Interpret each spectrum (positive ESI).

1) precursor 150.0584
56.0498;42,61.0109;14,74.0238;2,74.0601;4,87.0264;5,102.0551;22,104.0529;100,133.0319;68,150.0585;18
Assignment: Neutral formula C5H11NO2S ([M+H]+); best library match Methionine, SMILES CSCCC(N)C(=O)O. Class: Organic acids and derivatives / Carboxylic acids and derivatives. Retention 2.6 min.

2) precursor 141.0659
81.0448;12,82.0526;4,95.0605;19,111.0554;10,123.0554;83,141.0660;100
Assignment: Ion C6H9N2O2+, likely [M+H]+ of C6H8N2O2; structure open. (p = 0.97). Retention 1.8 min.
Structure candidates for C6H8N2O2 [M+H]+, most likely first: 2-hydroxy-3-(1H-imidazol-5-yl)propanal, O=CC(O)Cc1cnc[nH]1 41%; imidazole propionate, O=C(O)CCc1c[nH]cn1 3%; something else 56%

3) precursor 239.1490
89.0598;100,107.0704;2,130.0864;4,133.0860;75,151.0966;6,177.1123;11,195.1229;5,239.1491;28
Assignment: Ion formula C10H23O6+; adduct and structure open. Class: Organooxygen compounds. (p = 1.00). Retention 1.2 min.

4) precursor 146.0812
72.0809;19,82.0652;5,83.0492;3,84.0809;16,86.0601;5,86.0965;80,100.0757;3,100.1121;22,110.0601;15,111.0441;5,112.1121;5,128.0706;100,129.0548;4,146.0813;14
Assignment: Ion C6H12NO3+, likely [M+H]+ of C6H11NO3; structure open. (p = 0.78). Retention 2.0 min.

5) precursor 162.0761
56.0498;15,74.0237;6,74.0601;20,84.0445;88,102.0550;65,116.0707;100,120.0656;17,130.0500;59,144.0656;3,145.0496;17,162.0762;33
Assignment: Level 2: Glutamic acid gamma methyl ester | C6H11NO4 | [M+H]+ | COC(=O)CCC(N)C(=O)O. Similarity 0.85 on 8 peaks. Retention 2.4 min.

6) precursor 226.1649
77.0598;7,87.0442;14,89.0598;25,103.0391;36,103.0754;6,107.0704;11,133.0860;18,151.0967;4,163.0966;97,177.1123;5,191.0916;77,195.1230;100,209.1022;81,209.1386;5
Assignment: Ion C9H24NO5+, likely [M+NH4]+ of C9H20O5; structure open. (p = 0.94). Retention 1.2 min.
Structure candidates for C9H20O5 [M+NH4]+, most likely first: COCCOCCOCCOCCO 27%; 1,1-dimethoxy-2-[2-(2-methoxyethoxy)ethoxy]ethane, COCCOCCOCC(OC)OC 14%; 3-[2-[2-(2-hydroxyethoxy)ethoxy]ethoxy]propan-1-ol, OCCCOCCOCCOCCO (in silico) 3%; something else 56%

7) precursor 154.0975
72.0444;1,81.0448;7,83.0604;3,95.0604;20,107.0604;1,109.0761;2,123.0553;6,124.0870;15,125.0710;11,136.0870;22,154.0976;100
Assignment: Ion C7H12N3O+, likely [M+H]+ of C7H11N3O; structure open. (p = 0.96). Retention 1.9 min.
Structure candidates for C7H11N3O [M+H]+, most likely first: 3-(1H-imidazol-5-yl)-2-(methylamino)propanal, CNC(C=O)Cc1cnc[nH]1 (in silico) 13%; something else 87%

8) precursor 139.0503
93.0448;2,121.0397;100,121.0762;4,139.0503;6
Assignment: Ion C6H7N2O2+, likely [M+H]+ of C6H6N2O2; structure open. (p = 0.98). Retention 1.3 min.
Structure candidates for C6H6N2O2 [M+H]+, most likely first: 2-aminonicotinic acid, Nc1ncccc1C(=O)O 29%; Urocanic acid, O=C(O)C=Cc1cnc[nH]1 8%; something else 63%

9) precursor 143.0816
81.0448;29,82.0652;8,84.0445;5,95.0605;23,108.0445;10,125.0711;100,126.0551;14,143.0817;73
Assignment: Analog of Histidinol (NC(CO)Cc1cnc[nH]1); mass difference +0.9840, +O -HN. That gives C6H10N2O2 ([M+H]+). Suggests NH replaced by O (such as amide to acid). The scaffold is a hypothesis. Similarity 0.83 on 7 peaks. Retention 2.2 min.

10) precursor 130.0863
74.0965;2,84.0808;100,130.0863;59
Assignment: Ion C6H12NO2+, likely [M+H]+ of C6H11NO2; structure open. (p = 0.98). Retention 2.8 min.
Structure candidates for C6H11NO2 [M+H]+, most likely first: cycloleucine, NC1(C(=O)O)CCCC1 11%; Pipecolic acid, O=C(O)C1CCCCN1 4%; something else 85%

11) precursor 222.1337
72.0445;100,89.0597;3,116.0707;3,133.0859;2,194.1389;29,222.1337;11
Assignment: Ion formula C9H20NO5+; adduct and structure open. Class: Carboxylic acids and derivatives. (p = 1.00). Retention 1.1 min.

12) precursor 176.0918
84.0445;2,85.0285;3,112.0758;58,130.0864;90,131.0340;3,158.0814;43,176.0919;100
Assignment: [M+H]+ of C7H13NO4; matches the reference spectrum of CCNC(CCC(=O)O)C(=O)O. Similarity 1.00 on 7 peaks. Retention 2.3 min.

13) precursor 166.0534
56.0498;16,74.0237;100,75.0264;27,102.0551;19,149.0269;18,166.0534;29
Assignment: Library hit: Methionine sulfoxide; C5H11NO3S; [M+H]+; CS(=O)CCC(N)C(=O)O. Belongs to Organic acids and derivatives > Carboxylic acids and derivatives. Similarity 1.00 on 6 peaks. Retention 3.2 min.

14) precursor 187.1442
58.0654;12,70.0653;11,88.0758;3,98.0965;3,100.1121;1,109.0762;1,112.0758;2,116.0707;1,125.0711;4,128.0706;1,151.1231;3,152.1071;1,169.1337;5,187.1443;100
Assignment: Ion formula C9H19N2O2+; adduct and structure open. (p = 0.99). Retention 2.1 min.

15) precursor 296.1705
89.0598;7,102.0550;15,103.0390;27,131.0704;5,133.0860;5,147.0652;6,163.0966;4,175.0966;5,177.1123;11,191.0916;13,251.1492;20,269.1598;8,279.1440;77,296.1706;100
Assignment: Ion formula C12H26NO7+; adduct and structure open. (p = 0.91). Retention 1.1 min.

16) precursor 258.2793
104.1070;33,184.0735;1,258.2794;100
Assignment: Ion formula C16H36NO+; adduct and structure open. (p = 0.99). Retention 3.7 min.

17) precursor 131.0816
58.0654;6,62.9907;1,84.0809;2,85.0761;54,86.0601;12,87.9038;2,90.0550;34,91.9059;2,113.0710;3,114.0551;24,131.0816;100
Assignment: Ion formula C5H11N2O2+; adduct and structure open. Class: Carboxylic acids and derivatives. (p = 1.00). Retention 2.9 min.

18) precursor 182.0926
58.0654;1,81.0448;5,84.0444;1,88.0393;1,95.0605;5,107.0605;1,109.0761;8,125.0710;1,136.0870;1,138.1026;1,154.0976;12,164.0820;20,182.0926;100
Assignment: Ion C8H12N3O2+, likely [M+H]+ of C8H11N3O2; structure open. (p = 0.99). Retention 2.0 min.

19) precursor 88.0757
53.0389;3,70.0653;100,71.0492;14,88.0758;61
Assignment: Ion formula C4H10NO+; adduct and structure open. Possibly formed in the source. (p = 0.97). Retention 2.1 min.

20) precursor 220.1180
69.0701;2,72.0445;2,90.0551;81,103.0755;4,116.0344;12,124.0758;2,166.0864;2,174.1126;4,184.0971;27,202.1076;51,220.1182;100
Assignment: pantothenic acid, C9H17NO5, [M+H]+, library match (level 2). SMILES CC(C)(CO)C(O)C(=O)NCCC(=O)O. Belongs to Organic oxygen compounds > Organooxygen compounds. Retention 1.4 min.

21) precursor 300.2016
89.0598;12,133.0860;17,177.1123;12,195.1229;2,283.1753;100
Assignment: [M+NH4]+ of C12H26O7: Hexaethylene glycol, OCCOCCOCCOCCOCCOCCO. Class: Organooxygen compounds. (p = 0.95). Retention 1.2 min.
Structure candidates for C12H26O7 [M+NH4]+, most likely first: Hexaethylene glycol, OCCOCCOCCOCCOCCOCCO 95%; something else 5%

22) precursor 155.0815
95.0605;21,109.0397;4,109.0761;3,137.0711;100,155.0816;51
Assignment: Ion C7H11N2O2+, likely [M+H]+ of C7H10N2O2; structure open. (p = 1.00). Retention 2.1 min.

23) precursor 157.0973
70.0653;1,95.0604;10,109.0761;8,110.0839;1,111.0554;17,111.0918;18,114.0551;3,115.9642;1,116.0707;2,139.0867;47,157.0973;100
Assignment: Ion C7H13N2O2+, likely [M+H]+ of C7H12N2O2; structure open. (p = 0.87). Retention 2.5 min.
Structure candidates for C7H12N2O2 [M+H]+, most likely first: Cn1cncc1CC(O)CO (in silico) 13%; something else 87%

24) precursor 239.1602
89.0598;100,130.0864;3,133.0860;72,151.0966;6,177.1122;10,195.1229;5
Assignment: Ion formula C9H23N2O5+; adduct and structure open. Another ion of the same compound would help confirm this. (p = 0.98). Retention 1.2 min.

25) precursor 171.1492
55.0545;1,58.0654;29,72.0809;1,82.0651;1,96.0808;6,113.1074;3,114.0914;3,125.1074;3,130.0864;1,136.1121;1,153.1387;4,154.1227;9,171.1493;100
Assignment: Ion C9H19N2O+, likely [M+H]+ of C9H18N2O; structure open. (p = 0.97). Retention 2.9 min.
Structure candidates for C9H18N2O [M+H]+, most likely first: CC1(C)CC(=NO)CC(C)(C)N1 38%; something else 62%

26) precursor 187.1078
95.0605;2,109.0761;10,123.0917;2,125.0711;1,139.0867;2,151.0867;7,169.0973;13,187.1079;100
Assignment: Ion C8H15N2O3+, likely [M+H]+ of C8H14N2O3; structure open. Class: Azoles. (p = 0.92). Retention 3.2 min.

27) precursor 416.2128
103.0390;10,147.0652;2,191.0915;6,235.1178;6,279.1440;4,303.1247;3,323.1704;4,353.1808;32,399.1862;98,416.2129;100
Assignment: Formula only (level 4): C16H30O11, [M+NH4]+. Retention 1.2 min.

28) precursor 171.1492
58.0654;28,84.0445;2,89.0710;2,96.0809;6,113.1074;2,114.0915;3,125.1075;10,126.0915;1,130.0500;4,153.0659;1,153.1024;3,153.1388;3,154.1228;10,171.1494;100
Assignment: Ion C9H19N2O+, likely [M+H]+ of C9H18N2O; structure open. (p = 0.72). Retention 2.5 min.

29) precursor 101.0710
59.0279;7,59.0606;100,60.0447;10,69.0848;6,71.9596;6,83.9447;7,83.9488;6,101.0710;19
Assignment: Ion C4H9N2O+, likely [M+H]+ of C4H8N2O; structure open. Class: Carboxylic acids and derivatives. (p = 0.96). Retention 2.0 min.

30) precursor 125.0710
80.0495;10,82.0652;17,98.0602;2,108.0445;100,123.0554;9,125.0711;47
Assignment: Ion formula C6H9N2O+; adduct and structure open. (p = 1.00). Retention 2.1 min.

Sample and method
Species: Komagataella phaffii
Acquired on: Q Exactive HF
Preparation in this study: SeQuant ZIC-pHILIC column (150x2.1 mm, 5 um); A: 90% ammonium bicarbonate pH 9.2 / 10% ACN, B: ACN; Q Exactive HF, positive mode, DDA with inclusion list, NCE 10 and 30.
Method: ZIC-pHILIC positive DDA low mass range, NCE 10
Title: Komagataella phaffii metabolites Zic-pHILIC
